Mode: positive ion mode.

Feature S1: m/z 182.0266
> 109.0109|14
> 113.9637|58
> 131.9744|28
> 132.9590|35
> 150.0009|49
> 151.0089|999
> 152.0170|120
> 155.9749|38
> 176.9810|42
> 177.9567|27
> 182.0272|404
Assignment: Ion C8H8NO2S+, likely [M+H]+ of C8H7NO2S; structure open. RT = 1.2 min.
Assigned peaks: 182.0272: precursor; 152.0170: C7H6NOS+ (loss of CH2O); 151.0089: C7H5NOS+•; 150.0009: C7H4NOS+ (loss of CH4O); 113.9637: C3NO2S+ (loss of C5H8)
Structure candidates for C8H7NO2S [M+H]+, most likely first: 2-methoxy-1,2-benzothiazol-3-one, COn1sc2ccccc2c1=O: 34%; 3-methoxy-1,3-benzothiazol-2-one, COn1c(=O)sc2ccccc21: 12%; COOc1nc2ccccc2s1 (in silico): 3%; not listed: 51%

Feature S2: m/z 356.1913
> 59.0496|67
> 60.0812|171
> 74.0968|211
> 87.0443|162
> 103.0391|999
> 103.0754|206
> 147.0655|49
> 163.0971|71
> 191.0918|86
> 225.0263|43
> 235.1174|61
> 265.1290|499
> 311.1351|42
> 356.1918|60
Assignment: The ion is C14H30NO9+. Likely class: Carboxylic acids and derivatives. RT = 1.9 min.
Assigned peaks: 356.1918: precursor; 311.1351: C12H23O9+ (loss of C2H7N); 265.1290: C11H21O7+ (loss of C3H9NO2); 235.1174: C10H19O6+ (loss of C4H11NO3); 191.0918: C8H15O5+ (loss of C6H15NO4); 163.0971: C7H15O4+ (loss of C7H15NO5); 147.0655: C6H11O4+; 103.0754: C5H11O2+; 103.0391: C4H7O3+; 87.0443: C4H7O2+; 59.0496: C3H7O+

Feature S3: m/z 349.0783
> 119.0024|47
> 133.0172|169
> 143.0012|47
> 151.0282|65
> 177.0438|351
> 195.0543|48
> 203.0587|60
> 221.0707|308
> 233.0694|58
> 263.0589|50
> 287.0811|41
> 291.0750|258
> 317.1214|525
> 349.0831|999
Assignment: Unknown. RT = 1.9 min

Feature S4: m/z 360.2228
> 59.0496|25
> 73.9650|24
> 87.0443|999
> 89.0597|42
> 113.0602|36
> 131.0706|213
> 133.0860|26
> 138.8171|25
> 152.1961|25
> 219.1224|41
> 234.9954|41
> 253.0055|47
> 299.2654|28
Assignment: The ion is C14H34NO9+. This ion alone may not settle the call. RT = 1.9 min.
Assigned peaks: 131.0706: C6H11O3+; 89.0597: C4H9O2+; 87.0443: C4H7O2+

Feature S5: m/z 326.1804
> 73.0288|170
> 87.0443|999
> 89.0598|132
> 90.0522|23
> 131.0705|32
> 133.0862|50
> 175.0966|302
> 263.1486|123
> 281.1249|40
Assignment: Ion C13H28NO8+, likely [M+NH4]+ of C13H24O8; structure open. RT = 2.0 min.
Assigned peaks: 263.1486: C12H23O6+ (loss of CH5NO2); 175.0966: C8H15O4+ (loss of C5H13NO4); 89.0598: C4H9O2+; 87.0443: C4H7O2+; 73.0288: C3H5O2+
Structure candidates for C13H24O8 [M+NH4]+, most likely first: O=CCOCCOCCOCCOCCOCCOC=O (in silico): 12%; CC(=O)OCCOCCOCCOCCOCCOC=O (in silico): 9%; not listed: 79%

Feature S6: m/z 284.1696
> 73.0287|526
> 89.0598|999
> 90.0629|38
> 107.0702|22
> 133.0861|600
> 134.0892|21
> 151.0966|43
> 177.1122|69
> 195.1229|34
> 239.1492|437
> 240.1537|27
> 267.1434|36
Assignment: Ion C11H26NO7+, likely [M+NH4]+ of C11H22O7; structure open. RT = 2.0 min.
Assigned peaks: 239.1492: C10H23O6+ (loss of CH3NO); 151.0966: C6H15O4+ (loss of C5H11NO3); 89.0598: C4H9O2+ (loss of C7H17NO5); 73.0287: C3H5O2+
Structure candidates for C11H22O7 [M+NH4]+, most likely first: O=COCCOCCOCCOCCOCCO (in silico): 21%; not listed: 79%

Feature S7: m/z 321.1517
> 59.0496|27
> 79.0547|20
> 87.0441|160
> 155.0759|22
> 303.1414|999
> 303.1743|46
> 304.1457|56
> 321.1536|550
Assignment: The ion is C12H26NaO8+. This ion alone may not settle the call. RT = 2.1 min.
Assigned peaks: 321.1536: precursor; 303.1414: C12H24NaO7+ (loss of H2O); 87.0441: C4H7O2+

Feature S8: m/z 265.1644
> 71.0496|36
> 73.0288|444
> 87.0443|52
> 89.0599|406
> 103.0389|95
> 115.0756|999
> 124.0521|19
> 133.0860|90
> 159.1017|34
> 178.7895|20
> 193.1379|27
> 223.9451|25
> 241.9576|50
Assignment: The ion is C12H25O6+. RT = 2.4 min.
Assigned peaks: 115.0756: C6H11O2+ (loss of C6H14O4); 103.0389: C4H7O3+ (loss of C8H18O3); 89.0599: C4H9O2+ (loss of C8H16O4); 87.0443: C4H7O2+ (loss of C8H18O4); 73.0288: C3H5O2+ (loss of C9H20O4)

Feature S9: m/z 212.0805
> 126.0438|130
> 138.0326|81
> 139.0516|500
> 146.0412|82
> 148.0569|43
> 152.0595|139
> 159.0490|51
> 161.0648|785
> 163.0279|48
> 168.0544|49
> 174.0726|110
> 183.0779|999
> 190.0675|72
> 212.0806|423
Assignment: Unassigned. RT = 2.5 min

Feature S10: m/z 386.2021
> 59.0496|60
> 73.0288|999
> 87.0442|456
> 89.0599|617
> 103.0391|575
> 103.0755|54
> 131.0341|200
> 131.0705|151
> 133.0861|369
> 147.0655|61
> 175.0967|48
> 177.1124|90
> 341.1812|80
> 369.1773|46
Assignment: Ion C15H32NO10+, likely [M+NH4]+ of C15H28O10; structure open. RT = 2.7 min.
Assigned peaks: 369.1773: C15H29O10+ (loss of NH3); 341.1812: C14H29O9+ (loss of CH3NO); 175.0967: C8H15O4+; 147.0655: C6H11O4+; 131.0705: C6H11O3+; 131.0341: C5H7O4+; 103.0755: C5H11O2+; 103.0391: C4H7O3+; 89.0599: C4H9O2+; 87.0442: C4H7O2+; 73.0288: C3H5O2+; 59.0496: C3H7O+

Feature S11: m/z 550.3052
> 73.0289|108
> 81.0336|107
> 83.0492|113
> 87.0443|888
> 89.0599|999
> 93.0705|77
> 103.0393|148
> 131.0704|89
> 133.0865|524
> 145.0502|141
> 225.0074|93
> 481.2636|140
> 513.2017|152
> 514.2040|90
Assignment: Ion C22H48NO14+, likely [M+NH4]+ of C22H44O14; structure open. RT = 2.7 min.
Assigned peaks: 145.0502: C6H9O4+; 131.0704: C6H11O3+; 103.0393: C4H7O3+; 93.0705: C7H9+; 89.0599: C4H9O2+; 87.0443: C4H7O2+; 83.0492: C5H7O+; 81.0336: C5H5O+; 73.0289: C3H5O2+

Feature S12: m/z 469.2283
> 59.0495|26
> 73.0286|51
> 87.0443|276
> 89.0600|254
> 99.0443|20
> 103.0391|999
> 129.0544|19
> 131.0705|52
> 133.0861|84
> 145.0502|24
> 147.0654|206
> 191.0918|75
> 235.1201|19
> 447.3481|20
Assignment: The ion is C20H37O12+. RT = 2.8 min.
Assigned peaks: 191.0918: C8H15O5+; 147.0654: C6H11O4+; 131.0705: C6H11O3+; 103.0391: C4H7O3+; 89.0600: C4H9O2+; 87.0443: C4H7O2+; 73.0286: C3H5O2+

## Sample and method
MS platform: Q Exactive
Method: C18 RP-UHPLC Q Exactive positive
Run type: blank
Data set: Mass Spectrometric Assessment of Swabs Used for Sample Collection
Keywords: Swab, metabolomics, GNPS, feces
MassIVE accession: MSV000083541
